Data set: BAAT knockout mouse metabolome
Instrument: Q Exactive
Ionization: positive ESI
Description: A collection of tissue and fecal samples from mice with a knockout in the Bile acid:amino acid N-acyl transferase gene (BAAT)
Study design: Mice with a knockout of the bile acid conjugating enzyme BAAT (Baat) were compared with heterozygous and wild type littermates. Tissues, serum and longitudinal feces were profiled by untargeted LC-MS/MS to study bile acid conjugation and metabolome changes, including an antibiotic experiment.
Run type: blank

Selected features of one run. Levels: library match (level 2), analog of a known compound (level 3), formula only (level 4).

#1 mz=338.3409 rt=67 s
[338.3410] 100 <C22H44NO+ precursor>
[69.0699] 69 <C5H9+>
[83.0854] 62 <C6H11+>
[57.0700] 56 <C4H9+>
[55.0544] 42 <C4H7+>
[97.1011] 41 <C7H13+>
[321.3151] 38 <C22H41O+>
[71.0855] 34 <C5H11+>
[95.0855] 32 <C7H11+>
[81.0697] 31 <C6H9+>
[303.3047] 22 <C22H39+>
[135.1168] 20 <C10H15+>
[121.1011] 19 <C9H13+>
[111.1168] 18 <C8H15+>
[109.1011] 17 <C8H13+>
[67.0543] 17 <C5H7+>
[93.0697] 17 <C7H9+>
[100.0756] 16 <C5H10NO+>
[114.0911] 15 <C6H12NO+>
[107.0854] 14 <C8H11+>
[111.0805] 14 <C7H11O+>
[97.0648] 13 <C6H9O+>
[M+H]+ of FA 22:1 amide, C22H43NO; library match, given at the level the spectrum supports. (fatty acid amide)

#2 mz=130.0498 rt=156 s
[84.0443] 100 <C4H6NO+>
[74.0236] 61 <C2H4NO2+>
[84.0807] 43
[130.0501] 24 <C5H8NO3+ precursor>
[85.0647] 20
[56.0498] 12 <C3H6N+>
[70.0651] 10
[57.0701] 10
[85.0283] 9 <C4H5O2+>
[102.0913] 9
[60.0445] 9 <C2H6NO+>
[67.0542] 9
[112.0755] 7
[74.0601] 5 <C3H8NO+>
[70.0286] 5 <C3H4NO+>
[88.1121] 5
[102.0551] 5 <C4H8NO2+>
[71.0489] 5 <C4H7O+>
[58.0653] 5 <C3H8N+>
[88.0756] 5
[55.0544] 5 <C4H7+>
[85.0476] 5
Ion formula C5H8NO3+; adduct and structure open. Class: Carboxylic acids and derivatives.
Chance of each structure for C5H9NO4 [M+H-H2O]+: glutamic acid, NC(CCC(=O)O)C(=O)O (6%); threo-beta-Methylaspartic acid, CC(C(=O)O)C(N)C(=O)O (4%); 5-Hydroxy-4-oxo-norvaline, NC(CC(=O)CO)C(=O)O (4%); N-acetylserine, CC(=O)NC(CO)C(=O)O (4%); 2-amino-3-(3-hydroxyoxiran-2-yl)propanoic acid, NC(CC1OC1O)C(=O)O (3%); other (79%)

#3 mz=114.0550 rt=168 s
[114.0550] 100 <C5H8NO2+ precursor>
[68.0495] 70 <C4H6N+>
[86.0600] 68 <C4H8NO+>
[69.0698] 42
[96.0444] 25 <C5H6NO+>
[69.0335] 18 <C4H5O+>
[72.9370] 15
[70.0651] 15 <C4H8N+>
[97.0282] 15 <C5H5O2+>
[55.0180] 13 <C3H3O+>
[72.0443] 13 <C3H6NO+>
[82.0287] 12 <C4H4NO+>
[58.0652] 12 <C3H8N+>
[96.0807] 9
[72.0807] 8
[79.0540] 8
[90.9474] 7
[97.0650] 6
[58.0289] 5 <C2H4NO+>
[54.0341] 4 <C3H4N+>
[53.0025] 4 <C3HO+>
[67.9010] 4
Ion formula C5H8NO2+; adduct and structure open.

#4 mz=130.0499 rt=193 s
[84.0443] 100 <C4H6NO+>
[88.1119] 59
[74.0236] 58 <C2H4NO2+>
[84.0807] 46
[130.0503] 17 <C5H8NO3+ precursor>
[85.0647] 14
[56.0497] 11 <C3H6N+>
[112.0755] 10
[67.0543] 10
[102.0911] 10
[60.0445] 8 <C2H6NO+>
[57.0701] 8
[88.0756] 8
[85.0284] 7 <C4H5O2+>
[70.0650] 7
[102.0548] 6 <C4H8NO2+>
[88.0393] 6 <C3H6NO2+>
[74.0600] 5 <C3H8NO+>
[113.0598] 4
[85.0481] 4
[58.0652] 4 <C3H8N+>
[69.0697] 4
Ion formula C5H8NO3+; adduct and structure open. Class: Carboxylic acids and derivatives.
Chance of each structure for C5H9NO4 [M+H-H2O]+: glutamic acid, NC(CCC(=O)O)C(=O)O (6%); threo-beta-Methylaspartic acid, CC(C(=O)O)C(N)C(=O)O (4%); 5-Hydroxy-4-oxo-norvaline, NC(CC(=O)CO)C(=O)O (4%); N-acetylserine, CC(=O)NC(CO)C(=O)O (4%); 2-amino-3-(3-hydroxyoxiran-2-yl)propanoic acid, NC(CC1OC1O)C(=O)O (3%); other (79%)

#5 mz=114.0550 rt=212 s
[114.0550] 100 <C5H8NO2+ precursor>
[68.0495] 62 <C4H6N+>
[86.0599] 54 <C4H8NO+>
[69.0699] 38
[96.0443] 26 <C5H6NO+>
[69.0334] 18 <C4H5O+>
[72.0443] 17 <C3H6NO+>
[82.0285] 16 <C4H4NO+>
[79.0541] 15
[97.0283] 13 <C5H5O2+>
[70.0650] 12 <C4H8N+>
[72.0808] 11
[58.0289] 10 <C2H4NO+>
[96.0806] 9
[55.0181] 8 <C3H3O+>
[58.0654] 8 <C3H8N+>
[86.0965] 6
[91.0678] 6
[91.0631] 5
[71.0855] 4
[101.0623] 4
[56.9821] 4
Ion formula C5H8NO2+; adduct and structure open.

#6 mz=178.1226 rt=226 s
[132.0807] 100 <C9H10N+>
[178.1225] 62 <C11H16NO+ precursor>
[119.0491] 58 <C8H7O+>
[91.0541] 47 <C7H7+>
[58.0654] 25 <C3H8N+>
[90.9476] 23
[55.9346] 20
[88.0216] 17
[130.0651] 17 <C9H8N+>
[105.0700] 16 <C8H9+>
[87.9605] 13
[163.9764] 13
[91.9554] 13
[125.9610] 12
[105.9710] 11
[71.9294] 10
[89.9397] 10
[108.9579] 9
[105.9347] 8
[133.9662] 8
[72.9371] 8
[107.9503] 7
Likely formula C11H15NO ([M+H]+, ion C11H16NO+).

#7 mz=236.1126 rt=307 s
[159.0650] 100 <C7H11O4+>
[104.0705] 29
[56.0496] 11
[57.0336] 10 <C3H5O+>
[91.0655] 6
[105.0730] 4
[135.0829] 4
[157.8934] 3
[59.0493] 3
[57.0702] 3
Ion formula C9H18NO6+; adduct and structure open.

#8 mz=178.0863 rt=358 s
[132.0808] 100 <C9H10N+>
[130.0649] 21 <C9H8N+>
[88.0215] 17
[119.9751] 10
[105.0697] 9 <C8H9+>
[178.0854] 8 <C10H12NO2+ precursor>
[118.9673] 8
[120.0807] 8 <C8H10N+>
[117.0566] 5
[131.0423] 5
[151.1035] 5
[132.9744] 5
[82.8666] 5
Likely formula C10H11NO2 ([M+H]+, ion C10H12NO2+).
Chance of each structure for C10H11NO2 [M+H]+: 1,2,3,4-Tetrahydroisoquinoline-3-carboxylic acid, O=C(O)C1Cc2ccccc2CN1 (37%); [(3S)-1,2,3,4-tetrahydroisoquinolin-3-yl] formate, O=COC1Cc2ccccc2CN1 (3%); other (60%)
